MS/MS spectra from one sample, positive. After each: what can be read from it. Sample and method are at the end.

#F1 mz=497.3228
95.0856 : 14,
109.1013 : 15,
121.1013 : 15,
437.3029 : 469 = C27H42NaO3+ loss of C2H4O2,
438.3066 : 81,
455.3122 : 16,
457.3312 : 11,
497.3247 : 999 = precursor
Result: Likely formula C29H46O5 ([M+Na]+, ion C29H46NaO5+). Estimated probability 0.99. RT 4.6 min.

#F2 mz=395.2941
57.0703 : 164 = C4H9+,
69.0701 : 163 = C5H9+,
81.0700 : 426 = C6H9+,
83.0856 : 194 = C6H11+,
93.0699 : 204 = C7H9+,
95.0855 : 554 = C7H11+,
97.1011 : 200 = C7H13+,
98.9842 : 160,
105.0699 : 237 = C8H9+,
107.0855 : 397 = C8H11+,
109.1012 : 456 = C8H13+,
119.0855 : 258 = C9H11+,
121.1012 : 395 = C9H13+,
123.1170 : 282 = C9H15+,
133.1011 : 380 = C10H13+,
135.1170 : 285 = C10H15+,
145.1017 : 192 = C11H13+,
147.1169 : 296 = C11H15+,
149.1328 : 180 = C11H17+,
155.0103 : 184,
161.1330 : 213 = C12H17+,
177.0915 : 224 = C11H13O2+,
177.1638 : 514 = C13H21+,
205.1952 : 194 = C15H25+,
217.1232 : 165 = C14H17O2+,
217.1953 : 406 = C16H25+,
243.1376 : 177 = C16H19O2+,
395.2968 : 999 = precursor
Result: Ion formula C27H39O2+; adduct and structure open. Estimated probability 1.00. RT 4.7 min.

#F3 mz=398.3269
69.0702 : 64 = C5H9+,
71.0858 : 158 = C5H11+,
81.0701 : 107 = C6H9+,
83.0856 : 51 = C6H11+,
93.0700 : 44 = C7H9+,
95.0856 : 117 = C7H11+,
99.0805 : 159 = C6H11O+,
105.0699 : 49 = C8H9+,
107.0855 : 46 = C8H11+,
109.0648 : 61 = C7H9O+,
109.1012 : 85 = C8H13+,
119.0856 : 75 = C9H11+,
121.1011 : 56 = C9H13+,
123.1169 : 50 = C9H15+,
133.1012 : 70 = C10H13+,
135.1167 : 49 = C10H15+,
145.1014 : 46 = C11H13+,
147.1168 : 51 = C11H15+,
161.1326 : 55 = C12H17+,
165.1275 : 347 = C11H17O+,
175.1481 : 47 = C13H19+,
209.1902 : 122 = C14H25O+,
279.1952 : 43,
289.2521 : 158 = C20H33O+,
317.2474 : 878 = C21H33O2+ loss of C2H11NO2,
318.2508 : 92,
335.2579 : 999 = C21H35O3+ loss of C2H9NO,
336.2612 : 101
Result: Likely formula C23H40O4 ([M+NH4]+, ion C23H44NO4+). Estimated probability 0.97. RT 4.7 min.

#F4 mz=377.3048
55.0547 : 237 = C4H7+,
57.0704 : 258 = C4H9+,
67.0546 : 431 = C5H7+,
69.0702 : 293 = C5H9+,
71.0859 : 212 = C5H11+,
79.0543 : 256 = C6H7+,
81.0700 : 691 = C6H9+,
83.0856 : 442 = C6H11+,
93.0699 : 609 = C7H9+,
95.0856 : 671 = C7H11+,
97.1013 : 559 = C7H13+,
105.0699 : 367 = C8H9+,
107.0855 : 654 = C8H11+,
109.1012 : 504 = C8H13+,
119.0855 : 314 = C9H11+,
121.1013 : 643 = C9H13+,
123.1168 : 298 = C9H15+,
125.0961 : 661,
131.0858 : 277 = C10H11+,
133.1012 : 369 = C10H13+,
135.0804 : 595,
135.1167 : 454 = C10H15+,
145.1012 : 347 = C11H13+,
147.1169 : 229 = C11H15+,
159.1172 : 219 = C12H15+,
189.1123 : 369,
191.1794 : 514 = C14H23+,
359.2947 : 999 = C24H39O2+ loss of H2O
Result: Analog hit: FA 20:3 | [M+H-H2O]+ | delta +88.0524 | +C4H8O2. 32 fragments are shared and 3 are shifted. That gives C24H41O3+. The formula is firmer than the structure. RT 4.7 min.

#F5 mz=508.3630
81.0699 : 221 = C6H9+,
83.0857 : 212 = C6H11+,
95.0855 : 558 = C7H11+,
109.1013 : 479 = C8H13+,
119.0854 : 221 = C9H11+,
121.1012 : 179 = C9H13+,
123.1168 : 289 = C9H15+,
133.1012 : 195 = C10H13+,
137.1324 : 164 = C10H17+,
145.1013 : 163 = C11H13+,
151.1482 : 261 = C11H19+,
159.1169 : 176 = C12H15+,
163.1483 : 343 = C12H19+,
177.1638 : 906 = C13H21+,
189.1276 : 198 = C13H17O+,
189.1638 : 163 = C14H21+,
191.1794 : 222 = C14H23+,
203.1796 : 167 = C15H23+,
205.1953 : 470 = C15H25+,
217.1226 : 181 = C14H17O2+,
243.1381 : 172 = C16H19O2+,
367.2996 : 625 = C26H39O+,
385.3112 : 177 = C26H41O2+,
395.2946 : 821 = C27H39O2+,
412.2936 : 225,
413.3048 : 999 = C27H41O3+ loss of C2H9NO3,
430.3003 : 199,
431.3141 : 346 = C27H43O4+ loss of C2H7NO2
Result: Likely formula C29H46O6 ([M+NH4]+, ion C29H50NO6+). Estimated probability 0.97. RT 4.7 min.

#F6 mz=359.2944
55.0547 : 103 = C4H7+,
57.0703 : 72 = C4H9+,
67.0546 : 134 = C5H7+,
69.0702 : 151 = C5H9+,
79.0544 : 92 = C6H7+,
81.0700 : 218 = C6H9+,
83.0856 : 108 = C6H11+,
91.0542 : 151 = C7H7+,
93.0699 : 150 = C7H9+,
95.0855 : 241 = C7H11+,
97.1012 : 76 = C7H13+,
105.0698 : 139 = C8H9+,
107.0855 : 106 = C8H11+,
109.1011 : 147 = C8H13+,
119.0855 : 186 = C9H11+,
121.1012 : 225 = C9H13+,
125.0964 : 80 = C8H13O+,
131.0856 : 119 = C10H11+,
133.1012 : 356 = C10H13+,
135.1168 : 126 = C10H15+,
145.1012 : 235 = C11H13+,
147.1168 : 191 = C11H15+,
159.1169 : 147 = C12H15+,
161.1324 : 126 = C12H17+,
175.1482 : 101 = C13H19+,
189.1638 : 92 = C14H21+,
203.1795 : 85 = C15H23+,
359.2948 : 999 = precursor
Result: Ion formula C24H39O2+; adduct and structure open. Estimated probability 1.00. May be an in-source fragment of F4. RT 4.7 min.

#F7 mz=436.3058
81.0700 : 182 = C6H9+,
95.0856 : 347 = C7H11+,
107.0855 : 166 = C8H11+,
109.1012 : 356 = C8H13+,
119.0856 : 176 = C9H11+,
121.1012 : 206 = C9H13+,
123.1167 : 155 = C9H15+,
133.1011 : 150 = C10H13+,
135.1170 : 162 = C10H15+,
137.1324 : 154 = C10H17+,
147.1167 : 126 = C11H15+,
149.1326 : 184 = C11H17+,
159.1172 : 139 = C12H15+,
163.1482 : 350 = C12H19+,
175.1482 : 163 = C13H19+,
177.1640 : 181 = C13H21+,
189.1642 : 123 = C14H21+,
205.1953 : 437 = C15H25+,
243.2102 : 232 = C18H27+,
257.2268 : 157 = C19H29+,
261.2210 : 136 = C18H29O+,
301.2515 : 153 = C21H33O+,
313.2512 : 139 = C22H33O+,
323.2367 : 234 = C23H31O+,
341.2476 : 999 = C23H33O2+ loss of C2H9NO3,
359.2580 : 424 = C23H35O3+ loss of C2H7NO2,
401.3069 : 331,
419.2788 : 144 = C25H39O5+ loss of NH3
Result: Ion formula C25H42NO5+; adduct and structure open. Estimated probability 1.00. RT 4.7 min.

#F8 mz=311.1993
73.0287 : 53 = C3H5O2+,
79.0544 : 39,
81.0337 : 141 = C5H5O+,
81.0700 : 50 = C6H9+,
89.0598 : 60,
91.0542 : 43 = C7H7+,
93.0699 : 65 = C7H9+,
95.0491 : 67 = C6H7O+,
95.0855 : 52 = C7H11+,
105.0699 : 95 = C8H9+,
107.0492 : 35,
107.0855 : 41 = C8H11+,
117.0698 : 39,
119.0855 : 56 = C9H11+,
121.0649 : 215 = C8H9O+,
131.0855 : 47 = C10H11+,
133.1012 : 93 = C10H13+,
135.0805 : 999 = C9H11O+,
136.0838 : 36,
143.0856 : 92 = C11H11+,
145.1012 : 45 = C11H13+,
147.0805 : 53 = C10H11O+,
149.0961 : 54 = C10H13O+,
157.1013 : 52 = C12H13+,
161.0962 : 691 = C11H13O+,
162.1000 : 36,
175.1119 : 79 = C12H15O+,
311.2000 : 140 = precursor
Result: Ion formula C21H27O2+; adduct and structure open. Estimated probability 1.00. RT 4.7 min.

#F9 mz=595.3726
81.0697 : 22,
95.0854 : 29,
109.1015 : 15,
122.0810 : 33 = C4H12NO3+,
154.0832 : 23,
183.1006 : 19,
302.1722 : 146 = C16H25NNaO3+,
314.1716 : 26,
332.1830 : 738 = C17H27NNaO4+,
333.1868 : 63,
393.2902 : 22,
415.2562 : 71 = C22H36N2NaO4+,
445.2672 : 261 = C23H38N2NaO5+,
446.2701 : 50,
464.2774 : 76 = C27H39NNaO4+,
482.2879 : 494,
483.2906 : 60,
500.2823 : 43,
595.3688 : 999 = precursor
Result: Ion formula C33H52N2NaO6+; adduct and structure open. Another ion of the same compound would help confirm this. Estimated probability 0.93. RT 4.6 min.

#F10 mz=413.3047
81.0700 : 317 = C6H9+,
83.0856 : 240,
95.0855 : 641 = C7H11+,
105.0698 : 165 = C8H9+,
107.0855 : 208 = C8H11+,
109.1012 : 493 = C8H13+,
119.0855 : 195 = C9H11+,
121.1011 : 227 = C9H13+,
123.1167 : 285 = C9H15+,
131.0855 : 197 = C10H11+,
133.1011 : 336 = C10H13+,
145.1012 : 234 = C11H13+,
147.1167 : 335 = C11H15+,
151.1481 : 210,
157.1012 : 217 = C12H13+,
159.1168 : 248 = C12H15+,
163.1481 : 213 = C12H19+,
171.1168 : 252 = C13H15+,
173.1324 : 322 = C13H17+,
177.1637 : 780 = C13H21+,
185.1324 : 190 = C14H17+,
199.1480 : 183 = C15H19+,
203.1794 : 156 = C15H23+,
217.1225 : 205 = C14H17O2+,
243.1378 : 233,
367.2997 : 462 = C26H39O+ loss of CH2O2,
395.2945 : 999 = C27H39O2+ loss of H2O,
413.3058 : 223 = precursor
Result: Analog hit: Betulonic acid | C=C(C)C1CCC2(C(=O)O)CCC3(C)C(CCC4C5(C)CCC(=O)C(C)(C)C5CCC43C)C12 | [M+H]+ | delta -42.0470 | -C3H6. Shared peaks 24, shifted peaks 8. Ion C27H41O3+, neutral C27H40O3. The scaffold is a hypothesis. Co-elutes with F5, which gives this ion as a fragment: possibly formed in the source. RT 4.6 min.

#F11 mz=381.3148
67.0545 : 129 = C5H7+,
69.0702 : 150 = C5H9+,
81.0700 : 396 = C6H9+,
83.0856 : 227 = C6H11+,
95.0855 : 700 = C7H11+,
107.0855 : 190 = C8H11+,
109.1012 : 436 = C8H13+,
119.0855 : 172 = C9H11+,
121.1011 : 256 = C9H13+,
123.1168 : 333 = C9H15+,
133.1012 : 165 = C10H13+,
135.1168 : 160 = C10H15+,
145.1012 : 145 = C11H13+,
147.1168 : 139 = C11H15+,
157.1013 : 164 = C12H13+,
159.1169 : 277 = C12H15+,
161.1324 : 139 = C12H17+,
163.1481 : 199 = C12H19+,
171.1168 : 254 = C13H15+,
173.1325 : 218 = C13H17+,
177.1638 : 730 = C13H21+,
185.1326 : 313 = C14H17+,
187.1481 : 160 = C14H19+,
199.1481 : 141 = C15H19+,
201.1637 : 137 = C15H21+,
229.1588 : 934 = C16H21O+,
243.1743 : 183 = C17H23O+,
381.3155 : 999 = precursor
Result: Ion formula C27H41O+; adduct and structure open. Estimated probability 0.96. RT 4.7 min.

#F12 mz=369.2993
55.0547 : 55 = C4H7+,
57.0704 : 100 = C4H9+,
67.0546 : 132 = C5H7+,
69.0702 : 87 = C5H9+,
79.0544 : 71 = C6H7+,
81.0700 : 188 = C6H9+,
83.0857 : 86 = C6H11+,
85.0649 : 73 = C5H9O+,
85.1013 : 74 = C6H13+,
93.0699 : 133 = C7H9+,
95.0491 : 51 = C6H7O+,
95.0855 : 220 = C7H11+,
97.1012 : 52 = C7H13+,
107.0855 : 116 = C8H11+,
109.1012 : 156 = C8H13+,
113.0961 : 79 = C7H13O+,
121.1011 : 140 = C9H13+,
123.1168 : 52 = C9H15+,
133.1012 : 66 = C10H13+,
135.1169 : 93 = C10H15+,
137.0961 : 72 = C9H13O+,
149.1326 : 54 = C11H17+,
165.1275 : 76 = C11H17O+,
221.1903 : 74 = C15H25O+,
333.2787 : 726 = C22H37O2+ loss of 2 H2O,
334.2820 : 71,
351.2897 : 999 = C22H39O3+ loss of H2O,
352.2932 : 95
Result: Ion formula C22H41O4+; adduct and structure open. Estimated probability 0.99. RT 4.6 min.

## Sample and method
Source given for the study: environmental samples
MS platform: Q Exactive
Preparation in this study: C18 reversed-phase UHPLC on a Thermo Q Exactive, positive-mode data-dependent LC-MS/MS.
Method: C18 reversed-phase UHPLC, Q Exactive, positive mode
Study: EMP 500 Metabolomics
Tags: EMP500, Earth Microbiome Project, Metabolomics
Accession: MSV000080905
